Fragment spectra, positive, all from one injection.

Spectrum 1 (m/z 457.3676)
411.361; 100 [C29H47O+]
95.086; 51 [C7H11+]
107.086; 38 [C8H11+]
163.148; 31 [C12H19+]
121.101; 28 [C9H13+]
109.101; 25 [C8H13+]
203.179; 24 [C15H23+]
119.086; 21 [C9H11+]
81.070; 19 [C6H9+]
135.117; 19 [C10H15+]
189.164; 19 [C14H21+]
191.179; 18 [C14H23+]
133.101; 17 [C10H13+]
93.070; 16 [C7H9+]
Call: Ion C30H49O3+, likely [M+H]+ of C30H48O3; structure open. Estimated probability 0.97. RT 471 s.
Candidates for C30H48O3 [M+H]+, with the chance of each: Oleanolic acid, CC1(C)CCC2(C(=O)O)CCC3(C)C(=CCC4C5(C)CCC(O)C(C)(C)C5CCC43C)C2C1 0.30; Ursolic acid, CC1CCC2(C(=O)O)CCC3(C)C(=CCC4C5(C)CCC(O)C(C)(C)C5CCC43C)C2C1C 0.15; CC(C)=C1CCC2(C(=O)O)CCC3(C)C(CCC4C5(C)CCC(O)C(C)(C)C5CCC43C)C12 0.08; 28-oxoallobetulin, CC1(C)CCC23CCC4(C)C(CCC5C6(C)CCC(O)C(C)(C)C6CCC54C)C2C1OC3=O 0.04; Maprounic acid, CC1(C)CCC2(C(=O)O)CC=C3C(C)(CCC4C3(C)CCC3C(C)(C)C(O)CCC43C)C2C1 0.03; none of these 0.40

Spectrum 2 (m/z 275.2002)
229.195; 100 [C17H25+]
275.200; 46 [C18H27O2+ precursor]
173.132; 26 [C13H17+]
107.086; 22 [C8H11+]
159.116; 22 [C12H15+]
119.086; 21 [C9H11+]
95.086; 21 [C7H11+]
93.070; 19 [C7H9+]
109.101; 19 [C8H13+]
121.101; 19 [C9H13+]
105.070; 19 [C8H9+]
70.034; 18
81.070; 16 [C6H9+]
147.080; 16 [C10H11O+]
Call: The ion is C18H27O2+. Estimated probability 1.00. RT 466 s.

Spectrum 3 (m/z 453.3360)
453.338; 100 [C30H45O3+ precursor]
95.086; 68 [C7H11+]
107.086; 47 [C8H11+]
435.326; 45 [C30H43O2+]
109.101; 44 [C8H13+]
121.101; 43 [C9H13+]
297.257; 40 [C22H33+]
81.070; 39 [C6H9+]
119.086; 38 [C9H11+]
93.070; 35 [C7H9+]
133.101; 32 [C10H13+]
145.101; 29 [C11H13+]
159.117; 29 [C12H15+]
173.132; 26 [C13H17+]
Call: The ion is C30H45O3+. Class: Prenol lipids. Estimated probability 1.00. RT 460 s.

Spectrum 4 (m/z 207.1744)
189.164; 100 [C14H21+]
135.117; 93 [C10H15+]
207.174; 67 [C14H23O+ precursor]
107.086; 49 [C8H11+]
133.101; 41 [C10H13+]
119.086; 36 [C9H11+]
95.086; 30 [C7H11+]
147.117; 27 [C11H15+]
93.070; 25 [C7H9+]
105.070; 22 [C8H9+]
163.148; 17 [C12H19+]
81.070; 16 [C6H9+]
151.112; 12 [C10H15O+]
109.101; 11 [C8H13+]
Call: The ion is C14H23O+. Estimated probability 1.00. RT 449 s.

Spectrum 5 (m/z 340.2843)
340.284; 100 [C20H38NO3+ precursor]
60.045; 21 [C2H6NO+]
298.274; 16 [C18H36NO2+]
69.070; 15 [C5H9+]
280.261; 13
95.086; 13 [C7H11+]
55.055; 12 [C4H7+]
83.086; 11 [C6H11+]
81.070; 11 [C6H9+]
67.055; 10 [C5H7+]
109.101; 9 [C8H13+]
97.101; 8 [C7H13+]
142.159; 6 [C9H20N+]
154.122; 4 [C9H16NO+]
Call: Ion C20H38NO3+, likely [M+H]+ of C20H37NO3; structure open. Class: Fatty Acyls. Estimated probability 0.77. RT 440 s.

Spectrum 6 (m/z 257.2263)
257.226; 100 [C19H29+ precursor]
81.070; 46 [C6H9+]
105.070; 46 [C8H9+]
175.149; 38 [C13H19+]
123.117; 33 [C9H15+]
133.101; 31 [C10H13+]
95.086; 29 [C7H11+]
161.132; 29 [C12H17+]
69.070; 25 [C5H9+]
109.101; 25 [C8H13+]
107.086; 24 [C8H11+]
145.101; 22 [C11H13+]
93.070; 21 [C7H9+]
147.117; 20 [C11H15+]
Call: The ion is C19H29+. Estimated probability 1.00. RT 448 s.

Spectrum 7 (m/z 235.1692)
189.164; 100 [C14H21+]
235.169; 68 [C15H23O2+ precursor]
119.085; 47 [C9H11+]
95.086; 35 [C7H11+]
191.179; 33 [C14H23+]
133.101; 25 [C10H13+]
107.086; 25 [C8H11+]
121.101; 24 [C9H13+]
57.071; 23 [C4H9+]
147.117; 20 [C11H15+]
81.070; 19 [C6H9+]
69.070; 17 [C5H9+]
109.101; 16 [C8H13+]
93.070; 15 [C7H9+]
Call: Ion C15H23O2+, likely [M+H]+ of C15H22O2; structure open. Estimated probability 0.82. RT 449 s.

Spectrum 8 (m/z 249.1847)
203.179; 100 [C15H23+]
249.184; 30 [C16H25O2+ precursor]
133.101; 26 [C10H13+]
119.086; 25 [C9H11+]
147.117; 21 [C11H15+]
95.086; 17 [C7H11+]
107.086; 17 [C8H11+]
109.101; 16 [C8H13+]
205.195; 15 [C15H25+]
105.070; 13 [C8H9+]
121.101; 13 [C9H13+]
55.055; 11 [C4H7+]
93.070; 10 [C7H9+]
81.070; 8 [C6H9+]
Call: The ion is C16H25O2+. Estimated probability 1.00. RT 470 s.

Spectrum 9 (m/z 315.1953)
315.196; 100 [C20H27O3+ precursor]
187.112; 50 [C13H15O+]
231.101; 26 [C14H15O3+]
269.189; 16 [C19H25O+]
147.080; 12 [C10H11O+]
297.186; 11 [C20H25O2+]
171.081; 9 [C12H11O+]
257.154; 9 [C17H21O2+]
81.070; 9 [C6H9+]
131.086; 9 [C10H11+]
191.107; 8 [C12H15O2+]
133.101; 7 [C10H13+]
199.112; 7 [C14H15O+]
209.133; 7 [C16H17+]
Call: The ion is C20H27O3+. Estimated probability 1.00. RT 419 s.

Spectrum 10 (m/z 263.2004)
217.195; 100 [C16H25+]
263.200; 62 [C17H27O2+ precursor]
95.086; 43 [C7H11+]
119.086; 42 [C9H11+]
107.086; 39 [C8H11+]
147.117; 28 [C11H15+]
69.070; 26 [C5H9+]
219.210; 24 [C16H27+]
105.070; 24 [C8H9+]
93.070; 24 [C7H9+]
121.101; 23 [C9H13+]
123.080; 22 [C8H11O+]
161.132; 20 [C12H17+]
55.055; 18 [C4H7+]
Call: The ion is C17H27O2+. Estimated probability 1.00. RT 466 s.

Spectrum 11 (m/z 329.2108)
187.112; 100 [C13H15O+]
329.210; 26 [C21H29O3+ precursor]
171.080; 15 [C12H11O+]
213.127; 11 [C15H17O+]
269.190; 11 [C19H25O+]
199.112; 6 [C14H15O+]
227.142; 5
117.070; 4
157.064; 3
145.065; 3
56.965; 3
159.117; 3
171.117; 2
Call: The ion is C21H29O3+. Class: Prenol lipids. Estimated probability 1.00. RT 426 s.

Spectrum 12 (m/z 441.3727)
441.375; 100 [C30H49O2+ precursor]
95.086; 84 [C7H11+]
423.364; 82 [C30H47O+]
121.101; 65 [C9H13+]
107.086; 61 [C8H11+]
81.070; 60 [C6H9+]
191.179; 60 [C14H23+]
119.086; 56 [C9H11+]
135.117; 56 [C10H15+]
109.101; 50 [C8H13+]
93.070; 50 [C7H9+]
105.070; 47 [C8H9+]
161.133; 43 [C12H17+]
175.148; 39 [C13H19+]
Call: The ion is C30H49O2+. Class: Prenol lipids. Estimated probability 1.00. RT 443 s.

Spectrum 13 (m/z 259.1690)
213.164; 100 [C16H21+]
259.170; 46 [C17H23O2+ precursor]
171.117; 30 [C13H15+]
157.101; 20 [C12H13+]
143.085; 19 [C11H11+]
145.101; 14 [C11H13+]
107.086; 13 [C8H11+]
105.070; 13 [C8H9+]
119.086; 13 [C9H11+]
131.085; 12 [C10H11+]
81.070; 11 [C6H9+]
91.055; 9 [C7H7+]
185.133; 8 [C14H17+]
93.070; 8 [C7H9+]
Call: The ion is C17H23O2+. Estimated probability 1.00. RT 462 s.

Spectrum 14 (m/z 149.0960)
149.094; 100
105.034; 75 [C7H5O+]
121.029; 58
79.055; 58 [C6H7+]
93.070; 41 [C7H9+]
65.039; 36 [C5H5+]
107.086; 17 [C8H11+]
121.039; 16
121.101; 14 [C9H13+]
91.055; 14 [C7H7+]
121.065; 13 [C8H9O+]
81.070; 12 [C6H9+]
67.030; 9
Call: The ion is C10H13O+. Estimated probability 1.00. RT 454 s.

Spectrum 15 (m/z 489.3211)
251.127; 100 [C14H19O4+]
233.117; 43 [C14H17O3+]
453.300; 38 [C29H41O4+]
471.311; 25 [C29H43O5+]
489.317; 18 [C29H45O6+ precursor]
149.060; 17 [C9H9O2+]
107.086; 15 [C8H11+]
195.065; 14 [C10H11O4+]
399.252; 13
81.070; 13 [C6H9+]
203.179; 13 [C15H23+]
119.086; 13 [C9H11+]
93.070; 11 [C7H9+]
105.070; 11 [C8H9+]
Call: The ion is C29H45O6+. Estimated probability 0.99. RT 423 s.

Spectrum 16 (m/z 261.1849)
215.179; 100 [C16H23+]
261.184; 42 [C17H25O2+ precursor]
159.117; 22 [C12H15+]
119.086; 18 [C9H11+]
145.101; 17 [C11H13+]
107.086; 12 [C8H11+]
105.070; 11 [C8H9+]
95.086; 11 [C7H11+]
131.085; 9 [C10H11+]
93.070; 9 [C7H9+]
121.101; 9 [C9H13+]
147.116; 8 [C11H15+]
81.070; 8 [C6H9+]
69.071; 7 [C5H9+]
Call: The ion is C17H25O2+. Estimated probability 1.00. RT 452 s.

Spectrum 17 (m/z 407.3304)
407.332; 100 [C29H43O+ precursor]
95.086; 31 [C7H11+]
81.070; 29 [C6H9+]
187.148; 29 [C14H19+]
107.086; 28 [C8H11+]
163.148; 27 [C12H19+]
119.085; 24 [C9H11+]
93.070; 20 [C7H9+]
145.101; 20 [C11H13+]
121.101; 19 [C9H13+]
105.070; 18 [C8H9+]
109.102; 18 [C8H13+]
149.132; 18 [C11H17+]
159.116; 15 [C12H15+]
Call: The ion is C29H43O+. Estimated probability 0.97. RT 467 s.

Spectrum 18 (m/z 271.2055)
271.205; 100 [C19H27O+ precursor]
147.080; 48 [C10H11O+]
155.085; 16 [C12H11+]
109.101; 15 [C8H13+]
229.158; 13 [C16H21O+]
189.127; 11 [C13H17O+]
197.132; 7 [C15H17+]
211.148; 6 [C16H19+]
129.070; 4 [C10H9+]
171.117; 4 [C13H15+]
131.086; 4 [C10H11+]
67.055; 4 [C5H7+]
169.101; 3 [C13H13+]
81.070; 3 [C6H9+]
Call: Ion C19H27O+, likely [M+H]+ of C19H26O; structure open. Estimated probability 0.79. RT 464 s.
Candidates for C19H26O [M+H]+, with the chance of each: CC(C)c1ccc2c(c1)C(=O)CC1C(C)CCCC21C (in silico) 0.18; 1,1,4a-trimethyl-7-propan-2-yl-3,4-dihydro-2H-fluoren-9-ol, CC(C)c1ccc2c(c1)C(O)=C1C(C)(C)CCCC12C 0.05; none of these 0.77

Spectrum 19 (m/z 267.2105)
267.210; 100 [C20H27+ precursor]
197.133; 21 [C15H17+]
155.085; 19 [C12H11+]
169.101; 16 [C13H13+]
183.117; 12 [C14H15+]
182.109; 10 [C14H14+•]
211.149; 9 [C16H19+]
56.966; 8
171.117; 8 [C13H15+]
107.086; 8 [C8H11+]
95.086; 8 [C7H11+]
81.070; 7 [C6H9+]
109.101; 6 [C8H13+]
225.127; 6
Call: The ion is C20H27+. Estimated probability 1.00. RT 437 s.

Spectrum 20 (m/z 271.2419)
271.242; 100 [C20H31+ precursor]
133.101; 34 [C10H13+]
95.086; 31 [C7H11+]
147.080; 30
81.070; 28 [C6H9+]
105.070; 27 [C8H9+]
109.101; 26 [C8H13+]
107.086; 24 [C8H11+]
119.086; 22 [C9H11+]
155.085; 21
93.070; 18 [C7H9+]
69.071; 18 [C5H9+]
159.117; 18 [C12H15+]
131.086; 17 [C10H11+]
Call: The ion is C20H31+. Estimated probability 1.00. RT 473 s.

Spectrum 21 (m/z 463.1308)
225.043; 100
299.061; 80 [C16H13NO3S+•]
227.070; 63
223.063; 55
91.058; 31 [C4H11S+]
213.091; 26 [C14H13O2+]
199.075; 24 [C13H11O2+]
355.068; 24 [C19H10F3N2O2+]
227.022; 21
283.029; 19 [C15H9NO3S+•]
241.086; 16
266.999; 14
297.081; 14
73.047; 14
Call: The ion is C23H22F3N2O3S+. Estimated probability 0.92. RT 460 s.

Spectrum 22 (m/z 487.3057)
251.128; 100 [C14H19O4+]
233.117; 46 [C14H17O3+]
133.101; 27 [C10H13+]
119.086; 25 [C9H11+]
81.070; 22 [C6H9+]
149.060; 20 [C9H9O2+]
201.163; 19 [C15H21+]
105.070; 19 [C8H9+]
95.086; 19 [C7H11+]
107.086; 18 [C8H11+]
93.070; 18 [C7H9+]
91.055; 17 [C7H7+]
403.250; 17 [C24H35O5+]
251.090; 17
Call: The ion is C29H43O6+. Class: Prenol lipids. Estimated probability 0.98. RT 467 s.

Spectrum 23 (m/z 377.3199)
69.070; 100 [C5H9+]
377.319; 61 [C28H41+ precursor]
81.070; 26 [C6H9+]
83.086; 25 [C6H11+]
57.071; 16 [C4H9+]
251.179; 14 [C19H23+]
157.101; 14 [C12H13+]
293.225; 13
253.195; 11 [C19H25+]
125.132; 9 [C9H17+]
55.055; 9 [C4H7+]
95.086; 8 [C7H11+]
183.116; 8 [C14H15+]
107.086; 7 [C8H11+]
Call: The ion is C28H41+. Class: Steroids and steroid derivatives. Estimated probability 1.00. RT 462 s.

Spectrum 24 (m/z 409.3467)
409.347; 100 [C29H45O+ precursor]
95.086; 59 [C7H11+]
187.148; 49 [C14H19+]
107.086; 39 [C8H11+]
145.101; 35 [C11H13+]
119.086; 33 [C9H11+]
121.101; 32 [C9H13+]
81.070; 27 [C6H9+]
109.101; 26 [C8H13+]
93.070; 25 [C7H9+]
163.148; 24 [C12H19+]
135.117; 23 [C10H15+]
133.101; 23 [C10H13+]
105.070; 23 [C8H9+]
Call: The ion is C29H45O+. Estimated probability 1.00. RT 447 s.

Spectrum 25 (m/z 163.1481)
163.148; 100 [C12H19+ precursor]
107.086; 84 [C8H11+]
93.070; 31 [C7H9+]
121.101; 26 [C9H13+]
69.070; 19 [C5H9+]
81.070; 18 [C6H9+]
135.117; 14 [C10H15+]
95.086; 14 [C7H11+]
79.055; 13 [C6H7+]
105.034; 10
91.055; 9 [C7H7+]
105.070; 6 [C8H9+]
55.055; 6 [C4H7+]
131.049; 4
Call: The ion is C12H19+. Estimated probability 1.00. RT 466 s.

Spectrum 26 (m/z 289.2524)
191.179; 100 [C14H23+]
95.086; 16 [C7H11+]
135.117; 14 [C10H15+]
109.101; 11 [C8H13+]
121.101; 10 [C9H13+]
289.252; 9 [C20H33O+ precursor]
107.086; 8 [C8H11+]
90.977; 7
149.132; 7 [C11H17+]
81.070; 6 [C6H9+]
93.070; 6 [C7H9+]
69.070; 5 [C5H9+]
220.934; 3
83.086; 3
Call: The ion is C20H33O+. Estimated probability 1.00. RT 439 s.

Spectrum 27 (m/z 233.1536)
189.164; 100 [C14H21+]
95.086; 45 [C7H11+]
133.101; 44 [C10H13+]
119.086; 44 [C9H11+]
57.071; 41 [C4H9+]
191.179; 41
107.086; 35 [C8H11+]
147.117; 27 [C11H15+]
109.101; 25 [C8H13+]
179.106; 24 [C11H15O2+]
93.070; 15 [C7H9+]
81.070; 14 [C6H9+]
121.101; 13 [C9H13+]
67.055; 12 [C5H7+]
Call: The ion is C15H21O2+. Estimated probability 1.00. RT 463 s.

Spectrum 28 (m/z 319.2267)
191.179; 100 [C14H23+]
319.226; 44 [C20H31O3+ precursor]
95.086; 32 [C7H11+]
109.101; 29 [C8H13+]
89.060; 27
121.101; 24 [C9H13+]
57.071; 20 [C4H9+]
135.117; 17 [C10H15+]
107.086; 17 [C8H11+]
67.055; 17 [C5H7+]
81.070; 15 [C6H9+]
93.070; 15 [C7H9+]
301.216; 14 [C20H29O2+]
71.086; 14 [C5H11+]
Call: The ion is C20H31O3+. Estimated probability 1.00. RT 435 s.

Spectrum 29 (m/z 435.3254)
435.328; 100 [C30H43O2+ precursor]
95.086; 45 [C7H11+]
119.086; 42 [C9H11+]
81.070; 40 [C6H9+]
201.164; 39 [C15H21+]
107.086; 31 [C8H11+]
145.101; 28 [C11H13+]
105.070; 28 [C8H9+]
121.101; 25 [C9H13+]
69.971; 23
93.070; 23 [C7H9+]
133.102; 22 [C10H13+]
187.148; 22 [C14H19+]
109.101; 20 [C8H13+]
Call: The ion is C30H43O2+. Estimated probability 1.00. RT 430 s.

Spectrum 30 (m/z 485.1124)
485.112; 100 [C23H21F3N2NaO3S+ precursor]
133.101; 95 [C10H13+]
91.055; 38
105.070; 8 [C8H9+]
281.078; 4
147.080; 3
149.096; 3
104.062; 2
Call: The ion is C23H21F3N2NaO3S+. Another ion of the same compound would help confirm this. Estimated probability 0.90. RT 459 s.

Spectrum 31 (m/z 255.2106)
173.132; 100 [C13H17+]
255.210; 74 [C19H27+ precursor]
147.117; 49 [C11H15+]
131.086; 42 [C10H11+]
185.132; 28 [C14H17+]
143.085; 12 [C11H11+]
159.117; 9 [C12H15+]
95.086; 7 [C7H11+]
117.070; 7 [C9H9+]
145.101; 7 [C11H13+]
119.086; 5 [C9H11+]
199.148; 5 [C15H19+]
81.070; 4 [C6H9+]
105.070; 4 [C8H9+]
Call: The ion is C19H27+. Estimated probability 1.00. RT 436 s.
Candidates, with the chance of each: 18-Norabieta-8,11,13-trien-4-ol, CC(C)c1ccc2c(c1)CCC1C(C)(O)CCCC21C as [M+H-H2O]+ 0.20; C=C1CCCC2(C)c3ccc(C(C)C)cc3CCC12 as [M+H]+ 0.17; CC1=CCC2(C)c3ccc(C(C)C)cc3CCC2C1 as [M+H]+ 0.04; none of these 0.59

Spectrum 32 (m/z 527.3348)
527.333; 100 [C30H48NaO6+ precursor]
207.099; 21 [C10H16NaO3+]
359.219; 19 [C20H32NaO4+]
191.104; 12 [C10H16NaO2+]
95.086; 6 [C7H11+]
67.055; 5 [C5H7+]
109.102; 5 [C8H13+]
490.238; 4
69.071; 4 [C5H9+]
131.085; 4 [C10H11+]
315.156; 4 [C17H24NaO4+]
486.267; 4
332.836; 3
317.172; 3 [C17H26NaO4+]
Call: Ion C30H48NaO6+, likely [M+Na]+ of C30H48O6; structure open. Estimated probability 0.91. RT 464 s.

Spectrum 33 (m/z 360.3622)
91.055; 100 [C7H7+]
360.362; 97 [C25H46N+ precursor]
58.066; 34 [C3H8N+]
268.299; 21
Call: Cetalkonium, CCCCCCCCCCCCCCCC[N+](C)(C)Cc1ccccc1 or a close isomer (C25H46N, [M]+). Class: Benzene and substituted derivatives. Estimated probability 0.97. RT 457 s.
Candidates for C25H46N [M]+, with the chance of each: Cetalkonium, CCCCCCCCCCCCCCCC[N+](C)(C)Cc1ccccc1 0.97; none of these 0.03

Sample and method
MS platform: Q Exactive Plus
Study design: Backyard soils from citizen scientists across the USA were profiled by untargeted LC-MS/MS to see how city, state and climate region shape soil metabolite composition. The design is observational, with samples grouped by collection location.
State: CA
Method: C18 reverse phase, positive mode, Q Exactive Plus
Setting: city: Ladera Ranch
Extract: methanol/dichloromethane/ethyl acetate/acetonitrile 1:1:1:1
Material: backyard soil
Project: Universtiy of Oklahoma USA soils 2019
Keywords: soil, citizen science
